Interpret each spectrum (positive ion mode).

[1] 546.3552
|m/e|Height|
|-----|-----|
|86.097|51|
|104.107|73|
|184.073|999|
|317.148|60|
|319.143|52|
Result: Peaks explained: 184.073 C5H15NO4P+, 104.107 C5H14NO+, 86.097 C5H12N+. Level 3: LPC 20:3 | C28H52NO7P | [M+H]+. tR 22.8 min.

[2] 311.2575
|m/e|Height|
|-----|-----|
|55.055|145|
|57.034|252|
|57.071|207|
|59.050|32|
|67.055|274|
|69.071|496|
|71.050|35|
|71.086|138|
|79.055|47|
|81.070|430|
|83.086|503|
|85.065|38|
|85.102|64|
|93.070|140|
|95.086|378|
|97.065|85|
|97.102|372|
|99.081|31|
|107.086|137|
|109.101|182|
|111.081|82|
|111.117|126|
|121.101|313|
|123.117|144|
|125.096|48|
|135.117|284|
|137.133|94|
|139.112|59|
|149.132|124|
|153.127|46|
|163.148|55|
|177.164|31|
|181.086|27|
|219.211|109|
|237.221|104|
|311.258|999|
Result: Ion formula C19H35O3+; adduct and structure open. May be an in-source fragment. tR 21.5 min.

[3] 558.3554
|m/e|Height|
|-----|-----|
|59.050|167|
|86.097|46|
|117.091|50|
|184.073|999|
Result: [M+H]+ of LPC 21:4, C29H52NO7P (rule-based lipid annotation). tR 23.4 min.

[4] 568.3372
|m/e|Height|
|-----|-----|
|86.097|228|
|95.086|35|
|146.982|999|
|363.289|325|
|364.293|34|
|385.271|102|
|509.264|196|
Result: Lipid LPC 20:3 (C28H52NO7P, [M+Na]+); chains and positions are not fixed. tR 23.3 min.

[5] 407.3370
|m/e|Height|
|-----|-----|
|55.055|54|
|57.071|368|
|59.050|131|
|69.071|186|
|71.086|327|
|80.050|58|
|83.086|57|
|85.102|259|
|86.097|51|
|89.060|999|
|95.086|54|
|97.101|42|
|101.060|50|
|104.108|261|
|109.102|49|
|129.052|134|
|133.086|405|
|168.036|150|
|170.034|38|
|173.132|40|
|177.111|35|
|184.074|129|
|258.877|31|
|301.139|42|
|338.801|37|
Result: Main product ions: 85.102 C6H13+, 71.086 C5H11+, 57.071 C4H9+. C22H47O6+; most likely C22H46O6 as [M+H]+. No structure assigned. tR 22.1 min.
Ranked candidates for C22H46O6 [M+H]+: Laureth-5, CCCCCCCCCCCCOCCOCCOCCOCCOCCO, p=30% | CCCCCCCCC(C)CCOCCOCCOCCOCCOCCO, p=4% | not listed, p=66%

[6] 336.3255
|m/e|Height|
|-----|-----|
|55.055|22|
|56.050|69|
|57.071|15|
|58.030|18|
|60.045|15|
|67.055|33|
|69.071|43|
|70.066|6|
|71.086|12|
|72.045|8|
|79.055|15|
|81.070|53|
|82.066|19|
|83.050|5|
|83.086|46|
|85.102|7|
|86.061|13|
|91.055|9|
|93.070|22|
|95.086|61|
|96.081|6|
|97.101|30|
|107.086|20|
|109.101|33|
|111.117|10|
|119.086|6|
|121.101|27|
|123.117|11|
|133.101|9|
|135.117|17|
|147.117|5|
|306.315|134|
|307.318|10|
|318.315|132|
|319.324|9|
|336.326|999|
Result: Assigned ions: 306.315 C21H40N+, 95.086 C7H11+, 56.050 C3H6N+. Ion formula C22H42NO+; adduct and structure open. tR 22.3 min.

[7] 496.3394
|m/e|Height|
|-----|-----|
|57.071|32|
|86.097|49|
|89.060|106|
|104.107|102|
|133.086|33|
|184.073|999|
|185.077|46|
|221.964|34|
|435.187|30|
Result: [M+H]+ of LPC 16:0, C24H50NO7P (rule-based lipid annotation). tR 22.9 min.

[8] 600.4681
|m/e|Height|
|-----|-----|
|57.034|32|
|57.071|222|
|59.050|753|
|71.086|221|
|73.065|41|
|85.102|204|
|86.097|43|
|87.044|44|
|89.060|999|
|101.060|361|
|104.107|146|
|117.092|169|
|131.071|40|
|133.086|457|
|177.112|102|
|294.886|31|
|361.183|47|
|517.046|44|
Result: Fragments: 133.086 C6H13O3+, 89.060 C4H9O2+, 59.050 C3H7O+. [M+NH4]+ of C30H62O10: Polidocanol, CCCCCCCCCCCCOCCOCCOCCOCCOCCOCCOCCOCCOCCO, or an isomer much like it. Likely class: Organooxygen compounds. tR 23.3 min.
Ranked candidates for C30H62O10 [M+NH4]+: Polidocanol, CCCCCCCCCCCCOCCOCCOCCOCCOCCOCCOCCOCCOCCO, p=40% | CCCCCCCCCCOCC(C)OCC(C)OCCOCCOCCOCCOCCOCCOCCO, p=34% | not listed, p=26%

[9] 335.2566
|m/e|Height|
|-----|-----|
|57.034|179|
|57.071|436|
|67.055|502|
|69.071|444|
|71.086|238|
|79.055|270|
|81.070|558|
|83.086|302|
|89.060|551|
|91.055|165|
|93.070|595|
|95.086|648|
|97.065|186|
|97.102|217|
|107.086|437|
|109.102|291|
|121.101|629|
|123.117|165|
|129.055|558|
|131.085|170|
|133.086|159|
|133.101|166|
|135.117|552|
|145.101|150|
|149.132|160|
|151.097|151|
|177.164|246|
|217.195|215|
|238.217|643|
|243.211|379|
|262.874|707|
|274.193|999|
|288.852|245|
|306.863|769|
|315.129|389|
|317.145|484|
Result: Ion formula C21H35O3+; adduct and structure open. May be an in-source fragment. tR 21.6 min.

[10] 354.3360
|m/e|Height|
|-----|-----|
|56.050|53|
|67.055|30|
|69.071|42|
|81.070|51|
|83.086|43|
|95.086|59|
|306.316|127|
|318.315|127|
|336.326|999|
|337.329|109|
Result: Assigned ions: 336.326 C22H42NO+, 318.315 C22H40N+, 306.316 C21H40N+, 95.086 C7H11+. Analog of SPB 17:1;O2; mass difference +68.0626, +C5H8. Likely C22H43NO2, observed as [M+H]+. The link is tentative. tR 23.3 min.

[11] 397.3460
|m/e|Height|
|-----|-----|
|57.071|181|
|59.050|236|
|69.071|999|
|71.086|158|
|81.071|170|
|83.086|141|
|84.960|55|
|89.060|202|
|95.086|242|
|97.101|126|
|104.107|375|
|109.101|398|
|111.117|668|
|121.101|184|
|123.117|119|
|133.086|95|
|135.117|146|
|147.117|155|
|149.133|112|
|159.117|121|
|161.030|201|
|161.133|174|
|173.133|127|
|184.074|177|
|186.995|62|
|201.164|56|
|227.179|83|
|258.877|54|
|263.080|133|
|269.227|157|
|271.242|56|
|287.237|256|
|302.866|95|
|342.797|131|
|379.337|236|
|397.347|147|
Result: Ion formula C28H45O+; adduct and structure open. tR 22.5 min.

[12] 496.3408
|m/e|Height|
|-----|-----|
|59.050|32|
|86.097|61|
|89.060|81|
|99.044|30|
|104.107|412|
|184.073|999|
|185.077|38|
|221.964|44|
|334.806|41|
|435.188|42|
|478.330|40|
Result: Level 3: LPC 16:0 | C24H50NO7P | [M+H]+. tR 23.5 min.

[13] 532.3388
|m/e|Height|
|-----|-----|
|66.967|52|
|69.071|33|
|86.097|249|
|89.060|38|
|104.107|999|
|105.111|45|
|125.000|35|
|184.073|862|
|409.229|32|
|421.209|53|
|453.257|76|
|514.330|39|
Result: lysophosphatidylcholine; LPC 19:3; C27H50NO7P; [M+H]+. The chain is known only by its carbons and double bonds. tR 22.1 min.

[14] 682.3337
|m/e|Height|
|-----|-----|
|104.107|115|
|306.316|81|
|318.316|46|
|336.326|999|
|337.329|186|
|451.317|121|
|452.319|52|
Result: No annotation. tR 22.5 min.

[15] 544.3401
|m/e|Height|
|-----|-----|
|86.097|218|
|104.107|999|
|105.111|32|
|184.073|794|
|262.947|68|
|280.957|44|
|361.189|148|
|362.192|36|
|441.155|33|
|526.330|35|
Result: [M+H]+ of LPC 20:4, C28H50NO7P (rule-based lipid annotation). tR 22.3 min.

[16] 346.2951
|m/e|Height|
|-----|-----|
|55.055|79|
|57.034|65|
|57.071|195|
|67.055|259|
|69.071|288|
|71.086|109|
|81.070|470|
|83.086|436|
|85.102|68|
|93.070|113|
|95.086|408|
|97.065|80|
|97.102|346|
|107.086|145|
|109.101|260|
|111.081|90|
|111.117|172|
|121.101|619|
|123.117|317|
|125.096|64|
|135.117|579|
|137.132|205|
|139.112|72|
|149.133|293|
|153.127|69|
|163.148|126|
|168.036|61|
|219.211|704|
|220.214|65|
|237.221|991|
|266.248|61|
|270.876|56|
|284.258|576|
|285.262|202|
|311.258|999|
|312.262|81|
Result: Main product ions: 311.258 C19H35O3+, 284.258 C17H34NO2+, 237.221 C16H29O+, 219.211 C16H27+, 135.117 C10H15+, 121.101 C9H13+. Ion formula C19H40NO4+; adduct and structure open. Likely class: Glycerolipids. tR 21.6 min.

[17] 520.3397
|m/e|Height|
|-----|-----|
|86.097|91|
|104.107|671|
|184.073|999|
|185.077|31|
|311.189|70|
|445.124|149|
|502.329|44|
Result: lysophosphatidylcholine; LPC 18:2; C26H50NO7P; [M+H]+. tR 23.1 min.

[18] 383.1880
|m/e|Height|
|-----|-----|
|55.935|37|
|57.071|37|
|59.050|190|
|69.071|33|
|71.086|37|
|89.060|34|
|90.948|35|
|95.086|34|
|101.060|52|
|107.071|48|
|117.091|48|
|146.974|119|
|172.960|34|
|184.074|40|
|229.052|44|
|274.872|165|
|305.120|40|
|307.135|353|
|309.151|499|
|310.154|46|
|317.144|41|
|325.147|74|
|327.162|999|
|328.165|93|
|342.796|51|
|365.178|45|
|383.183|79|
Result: Unknown. tR 23.3 min.

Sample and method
Species: Bathymodiolus azoricus
Instrument: Q Exactive
Study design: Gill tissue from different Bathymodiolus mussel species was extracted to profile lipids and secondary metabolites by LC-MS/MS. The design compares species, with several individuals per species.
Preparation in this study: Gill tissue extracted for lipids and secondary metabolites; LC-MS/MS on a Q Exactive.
Sample: material: gill tissue
Dataset: Bathymodiolus comp
